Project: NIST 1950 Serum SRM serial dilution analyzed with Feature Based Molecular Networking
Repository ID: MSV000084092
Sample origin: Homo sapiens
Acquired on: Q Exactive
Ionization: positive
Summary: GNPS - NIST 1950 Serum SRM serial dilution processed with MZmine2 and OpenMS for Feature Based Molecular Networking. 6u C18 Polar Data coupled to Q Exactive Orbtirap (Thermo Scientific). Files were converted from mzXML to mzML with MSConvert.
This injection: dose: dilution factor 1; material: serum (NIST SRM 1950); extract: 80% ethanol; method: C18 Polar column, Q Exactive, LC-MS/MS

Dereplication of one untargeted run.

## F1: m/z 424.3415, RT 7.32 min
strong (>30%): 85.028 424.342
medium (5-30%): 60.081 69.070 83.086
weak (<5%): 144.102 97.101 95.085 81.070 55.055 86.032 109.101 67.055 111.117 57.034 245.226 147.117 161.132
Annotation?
Composition C25H46NO4+; not identified further. Likely class: Fatty Acyls. (p = 1.00).
Annotated peaks: m/z 60.081 C3H10N+; m/z 69.070 C5H9+; m/z 83.086 C6H11+; m/z 85.028 C4H5O2+; m/z 424.342 precursor

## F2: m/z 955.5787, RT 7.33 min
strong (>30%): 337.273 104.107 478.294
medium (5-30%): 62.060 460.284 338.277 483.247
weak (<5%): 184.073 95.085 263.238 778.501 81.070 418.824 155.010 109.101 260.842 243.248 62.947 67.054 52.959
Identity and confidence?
Composition C46H89N2O14P2+; not identified further. Likely class: Glycerophospholipids. (p = 0.91).
Annotated peaks: m/z 62.060 C2H8NO+; m/z 95.085 C7H11+; m/z 104.107 C5H14NO+; m/z 184.073 C5H15NO4P+; m/z 337.273 C21H37O3+

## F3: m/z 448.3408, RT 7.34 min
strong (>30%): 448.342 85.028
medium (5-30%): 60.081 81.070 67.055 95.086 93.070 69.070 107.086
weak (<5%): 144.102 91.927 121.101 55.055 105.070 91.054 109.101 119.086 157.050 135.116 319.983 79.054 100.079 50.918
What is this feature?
Lipid CAR 20:4 (C27H45NO4, [M+H]+), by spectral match. Compound class: acylcarnitine.
Annotated peaks: m/z 60.081 C3H10N+; m/z 67.055 C5H7+; m/z 69.070 C5H9+; m/z 79.054 C6H7+; m/z 81.070 C6H9+; m/z 85.028 C4H5O2+; m/z 91.054 C7H7+; m/z 93.070 C7H9+; m/z 95.086 C7H11+; m/z 105.070 C8H9+; m/z 107.086 C8H11+; m/z 109.101 C8H13+; m/z 119.086 C9H11+; m/z 135.116 C10H15+; m/z 448.342 precursor

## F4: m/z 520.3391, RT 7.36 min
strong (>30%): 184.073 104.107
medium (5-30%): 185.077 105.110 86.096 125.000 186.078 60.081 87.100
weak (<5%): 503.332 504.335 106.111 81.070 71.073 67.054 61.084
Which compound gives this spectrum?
lysophosphatidylcholine; LPC 18:2; C26H50NO7P; [M+H]+. The chain is known only by its carbons and double bonds.
Annotated peaks: m/z 60.081 C3H10N+; m/z 86.096 C5H12N+; m/z 104.107 C5H14NO+; m/z 125.000 C2H6O4P+; m/z 184.073 C5H15NO4P+

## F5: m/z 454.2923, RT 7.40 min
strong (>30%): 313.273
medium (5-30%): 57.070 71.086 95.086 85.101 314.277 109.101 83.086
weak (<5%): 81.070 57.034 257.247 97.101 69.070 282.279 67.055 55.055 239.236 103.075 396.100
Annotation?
Fragments are those of a lysophosphatidylethanolamine. Mass fits LPE 16:0, C21H44NO7P, as [M+H]+. The spectrum gives chain length, not branching or attachment site.
Annotated peaks: m/z 57.034 C3H5O+; m/z 57.070 C4H9+; m/z 71.086 C5H11+; m/z 81.070 C6H9+; m/z 83.086 C6H11+; m/z 85.101 C6H13+; m/z 95.086 C7H11+; m/z 109.101 C8H13+; m/z 313.273 C19H37O3+ loss of C2H8NO4P

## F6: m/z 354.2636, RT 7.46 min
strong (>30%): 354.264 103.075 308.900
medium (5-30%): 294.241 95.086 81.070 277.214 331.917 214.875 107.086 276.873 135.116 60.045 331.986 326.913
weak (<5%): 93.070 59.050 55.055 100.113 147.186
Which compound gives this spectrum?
Composition C20H36NO4+; not identified further. (p = 0.99).
Annotated peaks: m/z 55.055 C4H7+; m/z 59.050 C3H7O+; m/z 60.045 C2H6NO+; m/z 81.070 C6H9+; m/z 93.070 C7H9+; m/z 95.086 C7H11+; m/z 100.113 C6H14N+; m/z 103.075 C5H11O2+; m/z 107.086 C8H11+; m/z 135.116 C10H15+; m/z 294.241 C18H32NO2+ loss of C2H4O2; m/z 354.264 precursor

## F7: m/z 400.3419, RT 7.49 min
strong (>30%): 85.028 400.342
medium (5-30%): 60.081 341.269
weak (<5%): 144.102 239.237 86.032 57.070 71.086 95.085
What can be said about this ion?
Composition C23H46NO4+; not identified further. Likely class: Fatty Acyls. (p = 1.00).
Annotated peaks: m/z 60.081 C3H10N+; m/z 85.028 C4H5O2+; m/z 341.269 C20H37O4+ loss of C3H9N; m/z 400.342 precursor

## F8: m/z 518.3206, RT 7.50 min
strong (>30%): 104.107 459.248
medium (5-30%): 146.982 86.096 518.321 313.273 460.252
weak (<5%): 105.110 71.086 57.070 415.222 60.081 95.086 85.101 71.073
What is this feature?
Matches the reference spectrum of LPC 16:0: C24H50NO7P, ion [M+Na]+. The spectrum gives chain length, not branching or attachment site. Class: lysophosphatidylcholine.
Annotated peaks: m/z 57.070 C4H9+; m/z 60.081 C3H10N+; m/z 71.086 C5H11+; m/z 86.096 C5H12N+; m/z 95.086 C7H11+; m/z 104.107 C5H14NO+; m/z 146.982 C2H5NaO4P+; m/z 313.273 C19H37O3+; m/z 415.222 C19H37NaO6P+ loss of C5H13NO; m/z 459.248 C21H41NaO7P+ loss of C3H9N; m/z 518.321 precursor

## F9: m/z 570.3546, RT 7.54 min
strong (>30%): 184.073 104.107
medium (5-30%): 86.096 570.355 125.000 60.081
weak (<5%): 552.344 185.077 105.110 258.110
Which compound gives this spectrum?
lysophosphatidylcholine; LPC 22:5; C30H52NO7P; [M+H]+. The chain is known only by its carbons and double bonds.
Annotated peaks: m/z 60.081 C3H10N+; m/z 86.096 C5H12N+; m/z 104.107 C5H14NO+; m/z 125.000 C2H6O4P+; m/z 184.073 C5H15NO4P+; m/z 552.344 C30H51NO6P+ loss of H2O; m/z 570.355 precursor

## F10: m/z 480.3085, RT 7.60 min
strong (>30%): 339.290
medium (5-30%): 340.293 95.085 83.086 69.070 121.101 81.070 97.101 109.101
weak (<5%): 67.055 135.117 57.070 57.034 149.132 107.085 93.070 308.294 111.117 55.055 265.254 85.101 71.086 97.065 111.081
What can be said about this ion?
Fragments are those of a lysophosphatidylethanolamine. Mass fits LPE 18:1, C23H46NO7P, as [M+H]+.
Annotated peaks: m/z 57.034 C3H5O+; m/z 57.070 C4H9+; m/z 67.055 C5H7+; m/z 69.070 C5H9+; m/z 81.070 C6H9+; m/z 83.086 C6H11+; m/z 95.085 C7H11+; m/z 97.101 C7H13+; m/z 109.101 C8H13+; m/z 121.101 C9H13+; m/z 135.117 C10H15+; m/z 339.290 C21H39O3+ loss of C2H8NO4P

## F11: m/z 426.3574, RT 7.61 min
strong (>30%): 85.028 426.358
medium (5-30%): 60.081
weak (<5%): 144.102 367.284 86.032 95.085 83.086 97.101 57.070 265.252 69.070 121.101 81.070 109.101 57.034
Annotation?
Composition C25H48NO4+; not identified further. Likely class: Fatty Acyls. (p = 1.00).
Annotated peaks: m/z 60.081 C3H10N+; m/z 85.028 C4H5O2+; m/z 426.358 precursor

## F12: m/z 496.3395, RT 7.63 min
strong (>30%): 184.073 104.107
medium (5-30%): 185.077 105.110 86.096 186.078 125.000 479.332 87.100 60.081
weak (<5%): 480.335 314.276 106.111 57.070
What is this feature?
LPC 16:0, C24H50NO7P, [M+H]+; lysophosphatidylcholine by its class-specific fragments.
Annotated peaks: m/z 60.081 C3H10N+; m/z 86.096 C5H12N+; m/z 104.107 C5H14NO+; m/z 125.000 C2H6O4P+; m/z 184.073 C5H15NO4P+

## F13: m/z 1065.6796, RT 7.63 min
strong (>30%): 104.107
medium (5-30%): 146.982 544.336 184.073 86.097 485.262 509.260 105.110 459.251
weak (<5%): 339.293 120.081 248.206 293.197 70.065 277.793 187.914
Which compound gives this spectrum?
Composition C52H104N2NaO14P2+; not identified further. Likely class: Glycerophospholipids. (p = 0.99).
Annotated peaks: m/z 86.097 C5H12N+; m/z 104.107 C5H14NO+; m/z 120.081 C8H10N+; m/z 146.982 C2H5NaO4P+

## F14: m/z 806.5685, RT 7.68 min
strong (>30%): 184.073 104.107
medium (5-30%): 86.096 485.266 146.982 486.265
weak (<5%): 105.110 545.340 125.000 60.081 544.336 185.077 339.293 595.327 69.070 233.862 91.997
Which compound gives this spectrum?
[M+H]+ of PC 38:6, C46H80NO8P. (p = 0.93).
Annotated peaks: m/z 86.096 C5H12N+; m/z 104.107 C5H14NO+; m/z 125.000 C2H6O4P+; m/z 184.073 C5H15NO4P+; m/z 485.266 C25H42O7P+; m/z 545.340 C32H50O5P+

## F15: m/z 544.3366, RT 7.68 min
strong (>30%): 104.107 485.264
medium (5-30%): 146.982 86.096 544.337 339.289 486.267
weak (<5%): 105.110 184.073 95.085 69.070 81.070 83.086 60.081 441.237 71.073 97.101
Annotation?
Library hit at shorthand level: LPC 18:1 | C26H52NO7P | [M+Na]+. Double-bond position and branching are not determined. Belongs to lysophosphatidylcholine. May be an in-source fragment of F13.
Annotated peaks: m/z 81.070 C6H9+; m/z 83.086 C6H11+; m/z 86.096 C5H12N+; m/z 95.085 C7H11+; m/z 97.101 C7H13+; m/z 104.107 C5H14NO+; m/z 146.982 C2H5NaO4P+; m/z 339.289 C21H39O3+; m/z 441.237 C21H39NaO6P+ loss of C5H13NO; m/z 485.264 C23H43NaO7P+ loss of C3H9N; m/z 544.337 precursor

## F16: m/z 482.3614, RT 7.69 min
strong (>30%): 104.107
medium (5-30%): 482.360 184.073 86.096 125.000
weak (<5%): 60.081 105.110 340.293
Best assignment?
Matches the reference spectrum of LPC O-16:0: C24H52NO6P, ion [M+H]+. Branching and the place of the chain on the backbone are not determined. (ether lysophosphatidylcholine).
Annotated peaks: m/z 60.081 C3H10N+; m/z 86.096 C5H12N+; m/z 104.107 C5H14NO+; m/z 125.000 C2H6O4P+; m/z 184.073 C5H15NO4P+; m/z 482.360 precursor

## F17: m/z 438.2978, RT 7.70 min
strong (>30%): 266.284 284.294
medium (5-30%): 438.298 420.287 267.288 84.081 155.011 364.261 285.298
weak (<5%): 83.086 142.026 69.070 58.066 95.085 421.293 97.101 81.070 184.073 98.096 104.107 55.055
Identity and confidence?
Lipid LPE O-16:1 (C21H44NO6P, [M+H]+), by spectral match. Belongs to ether lysophosphatidylethanolamine.
Annotated peaks: m/z 81.070 C6H9+; m/z 83.086 C6H11+; m/z 84.081 C5H10N+; m/z 95.085 C7H11+; m/z 97.101 C7H13+; m/z 98.096 C6H12N+; m/z 142.026 C2H9NO4P+; m/z 155.011 C3H8O5P+; m/z 266.284 C18H36N+ loss of C3H9O6P; m/z 284.294 C18H38NO+ loss of C3H7O5P; m/z 364.261 C18H39NO4P+ loss of C3H6O2; m/z 420.287 C21H43NO5P+ loss of H2O; m/z 438.298 precursor

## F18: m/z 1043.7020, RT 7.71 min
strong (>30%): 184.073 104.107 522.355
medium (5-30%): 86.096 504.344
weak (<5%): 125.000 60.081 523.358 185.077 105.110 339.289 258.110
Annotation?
Composition C52H105N2O14P2+; not identified further. Likely class: Glycerophospholipids. (p = 0.99).
Annotated peaks: m/z 60.081 C3H10N+; m/z 86.096 C5H12N+; m/z 104.107 C5H14NO+; m/z 125.000 C2H6O4P+; m/z 184.073 C5H15NO4P+; m/z 504.344 C26H51NO6P+

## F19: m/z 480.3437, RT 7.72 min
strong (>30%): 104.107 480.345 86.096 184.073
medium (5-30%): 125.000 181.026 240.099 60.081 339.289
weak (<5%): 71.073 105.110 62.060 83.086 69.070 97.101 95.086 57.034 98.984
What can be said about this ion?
Composition C24H51NO6P+; not identified further. Likely class: Glycerophospholipids. (p = 1.00).
Annotated peaks: m/z 60.081 C3H10N+; m/z 86.096 C5H12N+; m/z 104.107 C5H14NO+; m/z 125.000 C2H6O4P+; m/z 181.026 C5H10O5P+; m/z 184.073 C5H15NO4P+; m/z 240.099 C8H19NO5P+; m/z 339.289 C21H39O3+ loss of C3H12NO3P; m/z 480.345 precursor

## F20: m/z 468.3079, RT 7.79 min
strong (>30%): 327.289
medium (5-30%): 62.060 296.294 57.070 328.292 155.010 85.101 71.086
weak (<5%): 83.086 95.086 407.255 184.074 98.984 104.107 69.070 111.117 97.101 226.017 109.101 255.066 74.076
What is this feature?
Fragments are those of a lysophosphatidylethanolamine. Mass fits LPE 17:0, C22H46NO7P, as [M+H]+. The spectrum gives chain length, not branching or attachment site.
Annotated peaks: m/z 57.070 C4H9+; m/z 62.060 C2H8NO+; m/z 71.086 C5H11+; m/z 85.101 C6H13+; m/z 155.010 C3H8O5P+; m/z 296.294 C19H38NO+ loss of C3H9O6P; m/z 327.289 C20H39O3+ loss of C2H8NO4P

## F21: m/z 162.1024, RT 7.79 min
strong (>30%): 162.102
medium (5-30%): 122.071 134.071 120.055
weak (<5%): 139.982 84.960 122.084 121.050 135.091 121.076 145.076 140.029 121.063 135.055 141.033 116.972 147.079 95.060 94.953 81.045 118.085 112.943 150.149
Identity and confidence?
Ion C9H12N3+, likely [M+H]+ of C9H11N3; structure open. (p = 0.89).
Annotated peaks: m/z 81.045 C4H5N2+ loss of C5H7N; m/z 95.060 C5H7N2+ loss of C4H5N; m/z 120.055 C6H6N3+ loss of C3H6; m/z 121.063 C6H7N3+•; m/z 121.076 C7H9N2+ loss of C2H3N; m/z 122.071 C6H8N3+ loss of C3H4; m/z 122.084 C7H10N2+•; m/z 134.071 C7H8N3+ loss of C2H4; m/z 135.091 C8H11N2+ loss of HCN; m/z 145.076 C9H9N2+ loss of NH3; m/z 147.079 C8H9N3+•; m/z 162.102 precursor

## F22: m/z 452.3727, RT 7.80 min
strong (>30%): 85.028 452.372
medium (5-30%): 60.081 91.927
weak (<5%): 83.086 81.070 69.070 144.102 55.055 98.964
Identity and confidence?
Composition C27H50NO4+; not identified further. Likely class: Fatty Acyls. (p = 1.00).
Annotated peaks: m/z 60.081 C3H10N+; m/z 81.070 C6H9+; m/z 83.086 C6H11+; m/z 85.028 C4H5O2+; m/z 452.372 precursor
